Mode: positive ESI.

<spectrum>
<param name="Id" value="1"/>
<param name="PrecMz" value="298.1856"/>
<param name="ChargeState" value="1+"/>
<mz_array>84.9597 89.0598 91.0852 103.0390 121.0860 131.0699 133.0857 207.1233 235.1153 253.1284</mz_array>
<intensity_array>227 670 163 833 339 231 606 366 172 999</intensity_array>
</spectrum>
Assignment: Ion C12H28NO7+, likely [M+NH4]+ of C12H24O7; structure open. Class: Carboxylic acids and derivatives. RT 0.9 min.
Assigned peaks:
- 89.0598 = C4H9O2+
- 103.0390 = C4H7O3+
- 121.0860 = C5H13O3+
- 131.0699 = C6H11O3+
- 133.0857 = C6H13O3+
- 207.1233 = C9H19O5+ (C3H9NO2 lost)
- 253.1284 = C10H21O7+ (C2H7N lost)
Possible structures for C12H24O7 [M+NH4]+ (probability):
- CCOC(=O)COCCOCCOCCOCCO (48%)
- not listed (52%)

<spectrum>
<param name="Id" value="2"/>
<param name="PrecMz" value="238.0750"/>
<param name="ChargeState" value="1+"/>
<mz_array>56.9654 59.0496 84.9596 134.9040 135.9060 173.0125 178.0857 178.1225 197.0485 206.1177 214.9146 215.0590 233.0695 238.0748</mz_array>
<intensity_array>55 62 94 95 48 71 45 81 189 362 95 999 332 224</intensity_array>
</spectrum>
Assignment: No annotation. RT 2.6 min.

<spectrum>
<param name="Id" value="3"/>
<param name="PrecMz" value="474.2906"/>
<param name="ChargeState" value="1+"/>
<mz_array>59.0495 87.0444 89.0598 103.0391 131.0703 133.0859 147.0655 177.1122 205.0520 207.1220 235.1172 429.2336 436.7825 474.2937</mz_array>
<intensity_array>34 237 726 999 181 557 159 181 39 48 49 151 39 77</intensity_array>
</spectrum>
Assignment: Ion C20H44NO11+, likely [M+NH4]+ of C20H40O11; structure open. RT 2.7 min.
Assigned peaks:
- 87.0444 = C4H7O2+
- 89.0598 = C4H9O2+
- 103.0391 = C4H7O3+
- 131.0703 = C6H11O3+
- 133.0859 = C6H13O3+
- 147.0655 = C6H11O4+
- 177.1122 = C8H17O4+
- 207.1220 = C9H19O5+
- 235.1172 = C10H19O6+
- 429.2336 = C18H37O11+ (C2H7N lost)
- 474.2937 = C20H44NO11+ (precursor)
Possible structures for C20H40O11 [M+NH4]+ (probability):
- CCOC(=O)COCCOCCOCCOCCOCCOCCOCCOCCO (in silico) (19%)
- not listed (81%)

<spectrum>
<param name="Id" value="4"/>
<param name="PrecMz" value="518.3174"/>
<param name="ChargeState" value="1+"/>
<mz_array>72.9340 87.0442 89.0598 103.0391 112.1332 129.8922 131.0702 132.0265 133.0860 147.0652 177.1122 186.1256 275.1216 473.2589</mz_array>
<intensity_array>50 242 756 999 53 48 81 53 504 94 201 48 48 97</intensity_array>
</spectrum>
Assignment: Ion C22H48NO12+, likely [M+NH4]+ of C22H44O12; structure open. Class: Carboxylic acids and derivatives. RT 2.8 min.
Assigned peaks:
- 87.0442 = C4H7O2+
- 89.0598 = C4H9O2+
- 103.0391 = C4H7O3+
- 131.0702 = C6H11O3+
- 133.0860 = C6H13O3+
- 147.0652 = C6H11O4+
- 177.1122 = C8H17O4+
- 473.2589 = C20H41O12+ (C2H7N lost)
Possible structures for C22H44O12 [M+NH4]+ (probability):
- CCOC(=O)COCCOCCOCCOCCOCCOCCOCCOCCOCCO (in silico) (20%)
- COC(=O)CCOCCOCCOCCOCCOCCOCCOCCOCCOCCO (3%)
- not listed (77%)

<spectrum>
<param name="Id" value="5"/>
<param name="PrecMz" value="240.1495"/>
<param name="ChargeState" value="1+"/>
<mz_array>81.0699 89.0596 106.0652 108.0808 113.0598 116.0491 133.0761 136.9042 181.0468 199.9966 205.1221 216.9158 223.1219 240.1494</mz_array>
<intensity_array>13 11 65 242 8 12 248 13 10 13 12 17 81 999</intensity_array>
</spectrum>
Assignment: Best structure, with high confidence: Ditolylguanidine, Cc1ccccc1N=C(N)Nc1ccccc1C (C15H17N3, [M+H]+). Class: Benzene and substituted derivatives. RT 3.2 min.
Assigned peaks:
- 81.0699 = C6H9+
- 106.0652 = C7H8N+
- 108.0808 = C7H10N+
- 116.0491 = C8H6N+
- 133.0761 = C8H9N2+
- 240.1494 = C15H18N3+ (precursor)
Possible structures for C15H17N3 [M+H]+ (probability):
- Ditolylguanidine, Cc1ccccc1N=C(N)Nc1ccccc1C (94%)
- not listed (6%)

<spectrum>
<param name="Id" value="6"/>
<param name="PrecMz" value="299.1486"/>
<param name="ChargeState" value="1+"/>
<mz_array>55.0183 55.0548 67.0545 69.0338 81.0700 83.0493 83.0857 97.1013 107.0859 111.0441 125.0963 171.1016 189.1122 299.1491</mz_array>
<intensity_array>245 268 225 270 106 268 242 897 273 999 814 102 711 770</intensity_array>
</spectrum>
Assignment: Composition C15H23O6+; not identified further. RT 3.6 min.
Assigned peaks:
- 55.0183 = C3H3O+
- 55.0548 = C4H7+
- 67.0545 = C5H7+
- 69.0338 = C4H5O+
- 81.0700 = C6H9+
- 83.0493 = C5H7O+
- 83.0857 = C6H11+
- 97.1013 = C7H13+
- 107.0859 = C8H11+
- 111.0441 = C6H7O2+
- 125.0963 = C8H13O+
- 171.1016 = C9H15O3+
- 189.1122 = C9H17O4+
- 299.1491 = C15H23O6+ (precursor)

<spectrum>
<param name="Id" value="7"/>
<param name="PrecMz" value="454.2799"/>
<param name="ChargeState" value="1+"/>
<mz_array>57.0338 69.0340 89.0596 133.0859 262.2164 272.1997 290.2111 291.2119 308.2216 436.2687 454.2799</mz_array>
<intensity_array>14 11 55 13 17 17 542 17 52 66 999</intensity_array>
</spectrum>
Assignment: Composition C24H40NO7+; not identified further. RT 3.7 min.
Assigned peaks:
- 290.2111 = C18H28NO2+
- 308.2216 = C18H30NO3+
- 436.2687 = C24H38NO6+ (H2O lost)
- 454.2799 = C24H40NO7+ (precursor)

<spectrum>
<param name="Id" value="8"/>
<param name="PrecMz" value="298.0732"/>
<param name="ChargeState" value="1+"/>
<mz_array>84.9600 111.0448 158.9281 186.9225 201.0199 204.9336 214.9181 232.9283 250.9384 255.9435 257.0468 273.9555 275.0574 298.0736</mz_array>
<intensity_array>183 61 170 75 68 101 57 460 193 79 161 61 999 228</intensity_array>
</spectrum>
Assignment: No annotation. RT 3.7 min.

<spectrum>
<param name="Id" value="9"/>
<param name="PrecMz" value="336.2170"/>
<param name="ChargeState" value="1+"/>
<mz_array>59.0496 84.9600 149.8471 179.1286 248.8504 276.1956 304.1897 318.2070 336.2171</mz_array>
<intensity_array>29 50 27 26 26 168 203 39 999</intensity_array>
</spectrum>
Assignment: Composition C19H30NO4+; not identified further. RT 3.9 min.
Assigned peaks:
- 59.0496 = C3H7O+
- 179.1286 = C8H19O4+
- 276.1956 = C17H26NO2+ (C2H4O2 lost)
- 304.1897 = C18H26NO3+ (CH4O lost)
- 318.2070 = C19H28NO3+ (H2O lost)
- 336.2171 = C19H30NO4+ (precursor)

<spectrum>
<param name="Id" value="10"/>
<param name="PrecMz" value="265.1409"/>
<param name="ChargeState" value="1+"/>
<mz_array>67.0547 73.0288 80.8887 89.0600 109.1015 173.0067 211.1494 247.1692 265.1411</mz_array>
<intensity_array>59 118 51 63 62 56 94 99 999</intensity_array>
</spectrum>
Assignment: Composition C13H22NaO4+; not identified further. Another ion of the same compound would help confirm this. RT 3.9 min.
Assigned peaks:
- 67.0547 = C5H7+
- 73.0288 = C3H5O2+
- 89.0600 = C4H9O2+
- 109.1015 = C8H13+
- 265.1411 = C13H22NaO4+ (precursor)

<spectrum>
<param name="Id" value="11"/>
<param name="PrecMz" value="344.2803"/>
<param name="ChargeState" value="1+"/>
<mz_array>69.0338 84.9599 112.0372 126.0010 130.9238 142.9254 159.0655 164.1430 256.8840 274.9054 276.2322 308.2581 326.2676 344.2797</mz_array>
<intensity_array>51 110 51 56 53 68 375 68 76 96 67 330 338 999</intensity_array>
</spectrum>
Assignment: Composition C19H38NO4+; not identified further. RT 4.0 min.
Assigned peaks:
- 69.0338 = C4H5O+
- 159.0655 = C7H11O4+
- 164.1430 = C11H18N+
- 276.2322 = C18H30NO+ (CH8O3 lost)
- 308.2581 = C19H34NO2+ (2 H2O lost)
- 326.2676 = C19H36NO3+ (H2O lost)
- 344.2797 = C19H38NO4+ (precursor)

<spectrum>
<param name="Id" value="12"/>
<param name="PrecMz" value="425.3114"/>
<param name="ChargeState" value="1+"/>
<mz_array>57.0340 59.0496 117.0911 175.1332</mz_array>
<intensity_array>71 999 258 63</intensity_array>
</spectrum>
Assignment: Best structure, with high confidence: PPG (7), CC(O)COC(C)COC(C)COC(C)COC(C)COC(C)COC(C)CO (C21H44O8, [M+H]+). Class: Organooxygen compounds. RT 4.2 min.
Assigned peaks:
- 57.0340 = C3H5O+
- 59.0496 = C3H7O+
- 117.0911 = C6H13O2+
- 175.1332 = C9H19O3+
Possible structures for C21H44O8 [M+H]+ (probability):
- PPG (7), CC(O)COC(C)COC(C)COC(C)COC(C)COC(C)COC(C)CO (97%)
- not listed (3%)

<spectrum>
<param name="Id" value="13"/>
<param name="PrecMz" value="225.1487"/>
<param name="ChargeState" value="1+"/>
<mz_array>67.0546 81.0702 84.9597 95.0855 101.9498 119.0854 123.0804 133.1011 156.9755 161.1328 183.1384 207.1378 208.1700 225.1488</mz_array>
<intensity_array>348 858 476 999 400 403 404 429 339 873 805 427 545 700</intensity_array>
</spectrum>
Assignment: Composition C13H21O3+; not identified further. RT 4.5 min.
Assigned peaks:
- 67.0546 = C5H7+
- 81.0702 = C6H9+
- 95.0855 = C7H11+
- 119.0854 = C9H11+
- 123.0804 = C8H11O+
- 133.1011 = C10H13+ (C3H8O3 lost)
- 161.1328 = C12H17+ (CH2O2 + H2O lost)
- 183.1384 = C11H19O2+ (C2H2O lost)
- 207.1378 = C13H19O2+ (H2O lost)
- 225.1488 = C13H21O3+ (precursor)

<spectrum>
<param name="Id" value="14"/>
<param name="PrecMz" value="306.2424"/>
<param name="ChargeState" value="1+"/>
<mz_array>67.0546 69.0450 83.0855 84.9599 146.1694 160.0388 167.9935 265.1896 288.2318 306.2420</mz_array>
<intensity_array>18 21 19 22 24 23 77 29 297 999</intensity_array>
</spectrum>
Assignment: Composition C19H32NO2+; not identified further. RT 4.5 min.
Assigned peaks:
- 67.0546 = C5H7+
- 83.0855 = C6H11+
- 288.2318 = C19H30NO+ (H2O lost)
- 306.2420 = C19H32NO2+ (precursor)

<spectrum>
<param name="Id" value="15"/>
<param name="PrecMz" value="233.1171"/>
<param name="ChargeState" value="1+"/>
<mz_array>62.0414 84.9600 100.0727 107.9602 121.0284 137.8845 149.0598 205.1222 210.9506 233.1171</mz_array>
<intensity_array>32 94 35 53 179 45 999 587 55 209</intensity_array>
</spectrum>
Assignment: Composition C14H17O3+; not identified further. Class: Organooxygen compounds. RT 4.6 min.
Assigned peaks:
- 121.0284 = C7H5O2+
- 149.0598 = C9H9O2+ (C5H8O lost)
- 205.1222 = C13H17O2+ (CO lost)
- 233.1171 = C14H17O3+ (precursor)

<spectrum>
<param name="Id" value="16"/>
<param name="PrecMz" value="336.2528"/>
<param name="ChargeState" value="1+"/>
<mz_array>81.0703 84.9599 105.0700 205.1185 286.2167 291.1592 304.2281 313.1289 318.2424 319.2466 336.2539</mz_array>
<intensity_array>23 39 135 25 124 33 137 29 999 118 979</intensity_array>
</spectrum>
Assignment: Ion C20H34NO3+, likely [M+H]+ of C20H33NO3; structure open. RT 4.9 min.
Assigned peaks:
- 105.0700 = C8H9+
- 286.2167 = C19H28NO+ (CH6O2 lost)
- 304.2281 = C19H30NO2+ (CH4O lost)
- 318.2424 = C20H32NO2+ (H2O lost)
- 336.2539 = C20H34NO3+ (precursor)

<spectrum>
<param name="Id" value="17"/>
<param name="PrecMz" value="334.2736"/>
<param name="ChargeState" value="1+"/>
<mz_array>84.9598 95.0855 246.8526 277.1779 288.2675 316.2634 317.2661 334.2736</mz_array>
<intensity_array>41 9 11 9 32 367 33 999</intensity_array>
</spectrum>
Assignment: Composition C21H36NO2+; not identified further. RT 5.2 min.
Assigned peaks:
- 288.2675 = C20H34N+ (CH2O2 lost)
- 316.2634 = C21H34NO+ (H2O lost)
- 334.2736 = C21H36NO2+ (precursor)

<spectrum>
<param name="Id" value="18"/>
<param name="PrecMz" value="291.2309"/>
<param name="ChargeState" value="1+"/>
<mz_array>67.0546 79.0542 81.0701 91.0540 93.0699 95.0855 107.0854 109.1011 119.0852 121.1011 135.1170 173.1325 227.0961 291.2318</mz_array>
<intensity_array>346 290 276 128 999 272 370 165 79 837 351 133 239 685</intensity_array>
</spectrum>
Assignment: Composition C19H31O2+; not identified further. Class: Fatty Acyls. RT 5.6 min.
Assigned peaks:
- 67.0546 = C5H7+
- 79.0542 = C6H7+
- 81.0701 = C6H9+
- 91.0540 = C7H7+
- 93.0699 = C7H9+
- 95.0855 = C7H11+
- 107.0854 = C8H11+
- 109.1011 = C8H13+
- 119.0852 = C9H11+
- 121.1011 = C9H13+
- 135.1170 = C10H15+
- 173.1325 = C13H17+
- 291.2318 = C19H31O2+ (precursor)

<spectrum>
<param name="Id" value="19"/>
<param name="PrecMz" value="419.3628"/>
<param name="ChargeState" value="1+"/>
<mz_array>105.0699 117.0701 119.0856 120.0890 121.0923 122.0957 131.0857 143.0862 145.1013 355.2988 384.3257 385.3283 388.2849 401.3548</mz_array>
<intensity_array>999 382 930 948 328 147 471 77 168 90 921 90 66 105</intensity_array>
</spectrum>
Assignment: Best ion formula, uncertain: C26H47N2O2+. RT 5.6 min.
Assigned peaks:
- 105.0699 = C8H9+
- 117.0701 = C9H9+
- 119.0856 = C9H11+
- 131.0857 = C10H11+
- 143.0862 = C11H11+
- 145.1013 = C11H13+
- 355.2988 = C25H39O+ (CH8N2O lost)
- 384.3257 = C26H42NO+ (H2O + NH3 lost)
- 401.3548 = C26H45N2O+ (H2O lost)
Possible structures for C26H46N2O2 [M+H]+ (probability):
- CC(CCC(=O)NCCN)C1CCC2C3CCC4CC(O)CCC4(C)C3CCC12C (15%)
- CC(CCC(=O)NCCN)C1CCC2C3C(O)CC4CCCCC4(C)C3CCC12C (in silico) (3%)
- not listed (82%)

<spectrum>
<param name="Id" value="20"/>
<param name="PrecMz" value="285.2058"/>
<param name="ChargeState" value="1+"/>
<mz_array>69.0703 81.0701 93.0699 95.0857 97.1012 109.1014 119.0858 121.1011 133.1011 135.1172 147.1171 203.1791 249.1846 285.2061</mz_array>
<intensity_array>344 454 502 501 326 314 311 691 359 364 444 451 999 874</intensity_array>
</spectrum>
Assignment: Composition C16H29O4+; not identified further. RT 5.6 min.
Assigned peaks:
- 69.0703 = C5H9+
- 81.0701 = C6H9+
- 93.0699 = C7H9+
- 95.0857 = C7H11+
- 97.1012 = C7H13+
- 109.1014 = C8H13+
- 119.0858 = C9H11+
- 121.1011 = C9H13+
- 133.1011 = C10H13+
- 135.1172 = C10H15+
- 147.1171 = C11H15+
- 203.1791 = C15H23+ (CH6O4 lost)
- 249.1846 = C16H25O2+ (2 H2O lost)
- 285.2061 = C16H29O4+ (precursor)

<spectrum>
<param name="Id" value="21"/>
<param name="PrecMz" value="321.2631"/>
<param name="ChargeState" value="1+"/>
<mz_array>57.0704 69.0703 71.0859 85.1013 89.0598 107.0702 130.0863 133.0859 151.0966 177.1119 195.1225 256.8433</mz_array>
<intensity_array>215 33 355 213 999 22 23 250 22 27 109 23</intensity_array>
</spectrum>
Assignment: Ion C17H37O5+, likely [M+H]+ of C17H36O5; structure open. Class: Organooxygen compounds. RT 5.9 min.
Assigned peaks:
- 57.0704 = C4H9+
- 71.0859 = C5H11+
- 85.1013 = C6H13+
- 195.1225 = C8H19O5+
Possible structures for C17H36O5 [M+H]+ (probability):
- 2-[2-[2-(2-nonoxyethoxy)ethoxy]ethoxy]ethanol, CCCCCCCCCOCCOCCOCCOCCO (30%)
- 2-[2-[2-[2-(7-methyloctoxy)ethoxy]ethoxy]ethoxy]ethanol, CC(C)CCCCCCOCCOCCOCCOCCO (4%)
- not listed (66%)

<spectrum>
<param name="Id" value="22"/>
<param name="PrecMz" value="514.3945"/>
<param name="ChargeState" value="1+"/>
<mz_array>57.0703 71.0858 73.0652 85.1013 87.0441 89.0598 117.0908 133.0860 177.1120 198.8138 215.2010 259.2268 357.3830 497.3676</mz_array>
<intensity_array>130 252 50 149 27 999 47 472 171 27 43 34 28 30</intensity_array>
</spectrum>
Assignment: Ion C25H56NO9+, likely [M+NH4]+ of C25H52O9; structure open. Class: Organooxygen compounds. RT 6.0 min.
Assigned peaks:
- 57.0703 = C4H9+
- 71.0858 = C5H11+
- 73.0652 = C4H9O+
- 85.1013 = C6H13+
- 89.0598 = C4H9O2+
- 117.0908 = C6H13O2+
- 133.0860 = C6H13O3+
- 177.1120 = C8H17O4+
- 215.2010 = C13H27O2+
Possible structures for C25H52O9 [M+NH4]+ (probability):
- CCCCCCCCCOCCOCCOCCOCCOCCOCCOCCOCCO (46%)
- CC(C)CCCCCCOCCOCCOCCOCCOCCOCCOCCOCCO (in silico) (3%)
- not listed (51%)

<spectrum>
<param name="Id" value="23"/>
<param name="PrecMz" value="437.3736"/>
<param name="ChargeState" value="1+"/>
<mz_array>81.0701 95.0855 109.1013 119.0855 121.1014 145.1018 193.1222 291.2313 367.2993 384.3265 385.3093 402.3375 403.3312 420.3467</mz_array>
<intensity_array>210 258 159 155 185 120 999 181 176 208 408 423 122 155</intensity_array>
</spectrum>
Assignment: Best ion formula, uncertain: C26H49N2O3+. RT 6.3 min.
Assigned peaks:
- 81.0701 = C6H9+
- 95.0855 = C7H11+
- 109.1013 = C8H13+
- 119.0855 = C9H11+
- 121.1014 = C9H13+
- 145.1018 = C11H13+
- 193.1222 = C12H17O2+
- 291.2313 = C19H31O2+
- 384.3265 = C26H42NO+ (2 H2O + NH3 lost)
- 402.3375 = C26H44NO2+ (H2O + NH3 lost)
- 403.3312 = C25H43N2O2+ (CH6O lost)
- 420.3467 = C26H46NO3+ (NH3 lost)

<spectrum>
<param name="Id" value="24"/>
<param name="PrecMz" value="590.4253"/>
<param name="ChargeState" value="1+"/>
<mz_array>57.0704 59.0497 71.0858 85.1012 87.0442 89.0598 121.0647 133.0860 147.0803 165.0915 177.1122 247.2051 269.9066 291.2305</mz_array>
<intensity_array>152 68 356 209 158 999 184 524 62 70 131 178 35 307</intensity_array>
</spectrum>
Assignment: Ion C31H60NO9+, likely [M+NH4]+ of C31H56O9; structure open. Class: Phenol ethers. RT 6.9 min.
Assigned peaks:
- 57.0704 = C4H9+
- 59.0497 = C3H7O+
- 71.0858 = C5H11+
- 85.1012 = C6H13+
- 87.0442 = C4H7O2+
- 121.0647 = C8H9O+
- 147.0803 = C10H11O+
- 165.0915 = C10H13O2+
- 247.2051 = C17H27O+
Possible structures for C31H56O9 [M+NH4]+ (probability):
- CCCCCCCCCc1ccc(OCCOCCOCCOCCOCCOCCOCCOCCO)cc1 (42%)
- CCCCCCC(C)(C)c1ccc(OCCOCCOCCOCCOCCOCCOCCOCCO)cc1 (7%)
- CCC(C)CCC(CC)c1ccc(OCCOCCOCCOCCOCCOCCOCCOCCO)cc1 (3%)
- not listed (48%)

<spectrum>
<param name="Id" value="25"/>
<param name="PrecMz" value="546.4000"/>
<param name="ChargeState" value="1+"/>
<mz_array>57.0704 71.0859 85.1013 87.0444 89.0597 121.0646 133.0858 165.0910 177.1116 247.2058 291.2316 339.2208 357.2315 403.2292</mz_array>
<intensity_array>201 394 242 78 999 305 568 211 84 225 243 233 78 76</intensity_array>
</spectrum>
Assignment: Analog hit: Nonoxynol-9 | CCCCCCCCCc1ccc(OCCOCCOCCOCCOCCOCCOCCOCCOCCO)cc1 | [M+NH4]+ | delta -88.0524 | -C4H8O2. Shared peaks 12, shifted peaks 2. That gives C29H52O8 ([M+NH4]+). Treat the relationship as a lead only. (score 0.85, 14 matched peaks). RT 6.9 min.
Assigned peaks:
- 57.0704 = C4H9+
- 71.0859 = C5H11+
- 85.1013 = C6H13+
- 87.0444 = C4H7O2+
- 121.0646 = C8H9O+
- 165.0910 = C10H13O2+
- 247.2058 = C17H27O+
- 291.2316 = C19H31O2+

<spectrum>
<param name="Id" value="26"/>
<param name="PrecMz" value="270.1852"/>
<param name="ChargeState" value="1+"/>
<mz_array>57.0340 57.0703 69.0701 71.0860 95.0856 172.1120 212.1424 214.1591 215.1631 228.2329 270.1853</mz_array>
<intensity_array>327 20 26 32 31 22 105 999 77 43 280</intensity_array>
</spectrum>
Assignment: Ion C18H24NO+, likely [M+H]+ of C18H23NO; structure open. RT 6.9 min.
Assigned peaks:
- 57.0340 = C3H5O+
- 212.1424 = C15H18N+ (C3H6O lost)
- 214.1591 = C15H20N+ (C3H4O lost)
- 270.1853 = C18H24NO+ (precursor)

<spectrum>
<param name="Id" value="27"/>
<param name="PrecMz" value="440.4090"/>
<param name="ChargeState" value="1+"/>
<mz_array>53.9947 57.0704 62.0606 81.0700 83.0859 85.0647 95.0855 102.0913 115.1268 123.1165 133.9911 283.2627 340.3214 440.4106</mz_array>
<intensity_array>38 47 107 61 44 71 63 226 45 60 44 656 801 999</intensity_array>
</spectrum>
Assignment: Ion C27H54NO3+, likely [M+H]+ of C27H53NO3; structure open. Class: Fatty Acyls. RT 7.2 min.
Assigned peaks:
- 57.0704 = C4H9+
- 62.0606 = C2H8NO+
- 81.0700 = C6H9+
- 83.0859 = C6H11+
- 85.0647 = C5H9O+
- 95.0855 = C7H11+
- 102.0913 = C5H12NO+
- 123.1165 = C9H15+
- 283.2627 = C18H35O2+
- 340.3214 = C21H42NO2+
- 440.4106 = C27H54NO3+ (precursor)
Possible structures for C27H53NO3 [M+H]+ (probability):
- CCCCCCCCCCCCCCCC(=O)OCCN1C(C)(C)CC(O)CC1(C)C (in silico) (20%)
- not listed (80%)

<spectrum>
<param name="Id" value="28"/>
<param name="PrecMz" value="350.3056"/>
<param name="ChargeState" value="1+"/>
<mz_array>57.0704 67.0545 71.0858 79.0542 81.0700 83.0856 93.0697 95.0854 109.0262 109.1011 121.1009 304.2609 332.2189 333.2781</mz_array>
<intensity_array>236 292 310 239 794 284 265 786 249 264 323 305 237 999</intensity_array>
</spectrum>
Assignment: Composition C22H40NO2+; not identified further. RT 7.2 min.
Assigned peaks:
- 57.0704 = C4H9+
- 67.0545 = C5H7+
- 71.0858 = C5H11+
- 79.0542 = C6H7+
- 81.0700 = C6H9+
- 83.0856 = C6H11+
- 93.0697 = C7H9+
- 95.0854 = C7H11+
- 109.1011 = C8H13+
- 121.1009 = C9H13+
- 333.2781 = C22H37O2+ (NH3 lost)

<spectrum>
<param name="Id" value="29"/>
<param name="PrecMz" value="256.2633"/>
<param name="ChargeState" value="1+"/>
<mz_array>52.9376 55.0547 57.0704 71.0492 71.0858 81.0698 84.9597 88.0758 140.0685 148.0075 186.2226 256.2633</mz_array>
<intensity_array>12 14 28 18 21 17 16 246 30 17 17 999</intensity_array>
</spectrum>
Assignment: Ion C16H34NO+, likely [M+H]+ of C16H33NO; structure open. RT 7.3 min.
Assigned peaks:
- 55.0547 = C4H7+
- 57.0704 = C4H9+
- 71.0492 = C4H7O+
- 71.0858 = C5H11+
- 81.0698 = C6H9+
- 88.0758 = C4H10NO+
- 186.2226 = C12H28N+ (C4H6O lost)
- 256.2633 = C16H34NO+ (precursor)
Possible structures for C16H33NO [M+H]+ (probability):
- N-dodecylbutanamide, CCCCCCCCCCCCNC(=O)CCC (48%)
- N-dodecyl-2-methylpropanamide, CCCCCCCCCCCCNC(=O)C(C)C (5%)
- not listed (47%)

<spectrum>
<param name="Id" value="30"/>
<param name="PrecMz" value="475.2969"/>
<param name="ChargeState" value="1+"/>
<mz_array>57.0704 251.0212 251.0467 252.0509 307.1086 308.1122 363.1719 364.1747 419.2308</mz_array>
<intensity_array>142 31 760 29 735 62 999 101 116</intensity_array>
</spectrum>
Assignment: Ion C28H44O4P+, likely [M+H]+ of C28H43O4P; structure open. Class: Organic phosphoric acids and derivatives. RT 7.9 min.
Assigned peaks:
- 57.0704 = C4H9+
- 251.0467 = C12H12O4P+
- 307.1086 = C16H20O4P+
- 363.1719 = C20H28O4P+
Possible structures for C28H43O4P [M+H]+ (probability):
- bis(2,4-ditert-butylphenyl) hydrogen phosphate, CC(C)(C)c1ccc(OP(=O)(O)Oc2ccc(C(C)(C)C)cc2C(C)(C)C)c(C(C)(C)C)c1 (30%)
- bis(2,6-ditert-butylphenyl) hydrogen phosphate, CC(C)(C)c1cccc(C(C)(C)C)c1OP(=O)(O)Oc1c(C(C)(C)C)cccc1C(C)(C)C (7%)
- CC(C)(C)CC(C)(C)c1ccc(OP(=O)(O)Oc2ccc(C(C)(C)CC(C)(C)C)cc2)cc1 (4%)
- bis(3,5-ditert-butylphenyl) hydrogen phosphate, CC(C)(C)c1cc(OP(=O)(O)Oc2cc(C(C)(C)C)cc(C(C)(C)C)c2)cc(C(C)(C)C)c1 (3%)
- not listed (56%)

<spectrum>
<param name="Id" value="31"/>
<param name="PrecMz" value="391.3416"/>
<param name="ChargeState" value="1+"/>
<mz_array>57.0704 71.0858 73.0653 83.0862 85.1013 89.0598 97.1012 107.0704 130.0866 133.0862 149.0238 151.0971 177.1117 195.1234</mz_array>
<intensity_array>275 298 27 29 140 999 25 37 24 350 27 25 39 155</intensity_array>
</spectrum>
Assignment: Composition C22H47O5+; not identified further. Class: Organooxygen compounds. RT 8.0 min.
Assigned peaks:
- 57.0704 = C4H9+
- 71.0858 = C5H11+
- 85.1013 = C6H13+
- 195.1234 = C8H19O5+

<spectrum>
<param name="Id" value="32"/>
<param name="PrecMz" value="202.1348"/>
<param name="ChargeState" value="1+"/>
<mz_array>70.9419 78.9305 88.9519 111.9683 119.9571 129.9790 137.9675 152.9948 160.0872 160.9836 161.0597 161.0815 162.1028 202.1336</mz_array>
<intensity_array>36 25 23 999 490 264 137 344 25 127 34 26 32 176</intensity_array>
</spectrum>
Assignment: Not annotated. RT 8.0 min.

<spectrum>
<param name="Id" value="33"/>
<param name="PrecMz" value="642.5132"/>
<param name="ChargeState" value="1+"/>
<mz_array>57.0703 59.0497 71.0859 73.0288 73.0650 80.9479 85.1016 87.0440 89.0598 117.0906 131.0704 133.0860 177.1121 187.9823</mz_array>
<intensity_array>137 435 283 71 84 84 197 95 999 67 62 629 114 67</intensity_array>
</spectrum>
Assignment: Ion C33H72NO10+, likely [M+NH4]+ of C33H68O10; structure open. Class: Organooxygen compounds. RT 8.2 min.
Assigned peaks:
- 57.0703 = C4H9+
- 59.0497 = C3H7O+
- 71.0859 = C5H11+
- 73.0288 = C3H5O2+
- 73.0650 = C4H9O+
- 85.1016 = C6H13+
- 87.0440 = C4H7O2+
- 89.0598 = C4H9O2+
- 117.0906 = C6H13O2+
- 131.0704 = C6H11O3+
- 133.0860 = C6H13O3+
- 177.1121 = C8H17O4+
Possible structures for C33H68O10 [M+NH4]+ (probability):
- CCCCCCCCCCCCCCCOCCOCCOCCOCCOCCOCCOCCOCCOCCO (30%)
- not listed (70%)

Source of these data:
Mass spectrometer: Q Exactive
Run type: blank
Method: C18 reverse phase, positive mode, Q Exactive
Study: ONR Primary - plasma
